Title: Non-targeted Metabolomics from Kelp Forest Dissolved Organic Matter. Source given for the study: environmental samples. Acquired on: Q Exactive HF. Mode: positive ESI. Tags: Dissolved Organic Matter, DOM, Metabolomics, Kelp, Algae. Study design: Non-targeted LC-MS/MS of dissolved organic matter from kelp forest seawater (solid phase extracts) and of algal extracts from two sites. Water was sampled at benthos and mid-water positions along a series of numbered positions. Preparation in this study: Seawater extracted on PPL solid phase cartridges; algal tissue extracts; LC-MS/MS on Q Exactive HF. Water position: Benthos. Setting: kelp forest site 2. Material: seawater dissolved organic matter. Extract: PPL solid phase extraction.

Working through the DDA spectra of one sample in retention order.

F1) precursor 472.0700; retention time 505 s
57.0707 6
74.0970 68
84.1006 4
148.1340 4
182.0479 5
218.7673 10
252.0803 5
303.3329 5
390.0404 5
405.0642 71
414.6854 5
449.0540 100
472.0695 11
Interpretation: No confident match or formula.

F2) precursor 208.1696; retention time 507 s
55.0549 32 C4H7+
57.0706 35 C4H9+
67.0550 34 C5H7+
69.0704 30 C5H9+
71.0862 22 C5H11+
79.0548 41 C6H7+
81.0704 65 C6H9+
82.0657 29 C5H8N+
83.0861 19 C6H11+
84.0812 23 C5H10N+
93.0703 56 C7H9+
95.0859 43 C7H11+
96.0812 44 C6H10N+
97.1016 11 C7H13+
107.0859 50 C8H11+
110.0968 55 C7H12N+ loss of C6H10O
121.1014 26 C9H13+ loss of C4H9NO
124.1123 67 C8H14N+ loss of C5H8O
138.1278 36 C9H16N+ loss of C4H6O
163.1481 12 C12H19+ loss of CH3NO
180.1747 100 C12H22N+ loss of CO
184.9697 12
Interpretation: Ion formula C13H22NO+; adduct and structure open. Estimated probability 0.97.

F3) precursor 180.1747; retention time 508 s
55.0548 5 C4H7+
67.0547 4 C5H7+
69.0705 5 C5H9+
72.0812 3 C4H10N+
79.0547 5 C6H7+
81.0705 12 C6H9+ loss of C6H13N
83.0860 4 C6H11+ loss of C6H11N
84.0812 8 C5H10N+ loss of C7H12
93.0702 8 C7H9+ loss of C5H13N
95.0859 11 C7H11+ loss of C5H11N
96.0809 6 C6H10N+ loss of C6H12
97.1019 3 C7H13+ loss of C5H9N
98.0972 3 C6H12N+ loss of C6H10
107.0858 9 C8H11+ loss of C4H11N
110.0966 4 C7H12N+ loss of C5H10
116.9724 5
121.1012 7 C9H13+ loss of C3H9N
124.1124 7 C8H14N+ loss of C4H8
137.1329 3 C10H17+ loss of C2H5N
163.1483 4 C12H19+ loss of NH3
174.9844 3
180.1747 100 C12H22N+ precursor
Interpretation: Ion formula C12H22N+; adduct and structure open. Estimated probability 1.00.

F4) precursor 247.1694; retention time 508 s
93.0702 16 C7H9+
95.0858 14 C7H11+
105.0699 20 C8H9+
119.0858 23 C9H11+
124.0870 31
131.0855 31 C10H11+
133.1010 19 C10H13+
145.1012 100 C11H13+
147.1169 15 C11H15+
159.1169 94 C12H15+ loss of C4H8O2
163.1112 14
173.0958 23 C12H13O+ loss of C4H10O
173.1331 26 C13H17+ loss of C3H6O2
187.1114 21 C13H15O+ loss of C3H8O
187.1479 20 C14H19+ loss of C2H4O2
191.1069 43 C12H15O2+ loss of C4H8
201.1268 19
201.1636 67 C15H21+ loss of CH2O2
205.1214 22
219.1742 21 C15H23O+ loss of CO
229.1222 14
247.1688 89 C16H23O2+ precursor
Interpretation: Ion formula C16H23O2+; adduct and structure open. Estimated probability 1.00.

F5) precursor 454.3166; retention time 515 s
57.0706 9 C4H9+
69.0340 7 C4H5O+
74.0971 100 C4H12N+
81.0703 5 C6H9+
81.8790 4
93.0698 5 C7H9+
95.0858 22 C7H11+
107.0853 6 C8H11+
173.1322 4
205.1576 6
217.9304 17
240.1953 5
240.8248 4
295.3315 5
303.3440 4
400.2862 22 C25H38NO3+ loss of 3 H2O
418.2953 41 C25H40NO4+ loss of 2 H2O
Interpretation: Ion formula C25H44NO6+; adduct and structure open. Estimated probability 0.98.

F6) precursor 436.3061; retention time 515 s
57.0705 10 C4H9+
74.0970 100 C4H12N+
81.0702 11 C6H9+
84.0812 8 C5H10N+
93.0703 12 C7H9+
95.0861 44 C7H11+
105.0700 6 C8H9+
107.0854 6 C8H11+
109.0650 7 C7H9O+
109.1016 7 C8H13+
111.0807 5 C7H11O+
119.0853 6 C9H11+
121.1010 7 C9H13+
123.0802 6 C8H11O+
126.0915 9 C7H12NO+
135.0804 6 C9H11O+
141.0910 5 C8H13O2+
179.1065 8 C11H15O2+
382.2731 9
400.2839 54
418.2357 7
418.2946 59
Interpretation: Ion formula C25H42NO5+; adduct and structure open. Estimated probability 0.99.

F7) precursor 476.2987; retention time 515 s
52.9211 3
56.9960 3
57.0706 4 C4H9+
74.0971 43 C4H12N+
89.0599 3
186.0571 3
303.3366 3
348.2147 3 C18H31NNaO4+
418.7315 3
458.2880 15 C25H41NNaO5+ loss of H2O
464.7311 3
476.2989 100 C25H43NNaO6+ precursor
Interpretation: Ion formula C25H43NNaO6+; adduct and structure open. This ion alone may not settle the call. Estimated probability 0.96.

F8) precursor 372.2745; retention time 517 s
57.0705 12 C4H9+
71.8902 7
74.0970 100 C4H12N+
83.9114 6
172.0946 7
218.8961 8
218.9173 20
Interpretation: Ion formula C20H38NO5+; adduct and structure open. Estimated probability 0.93.
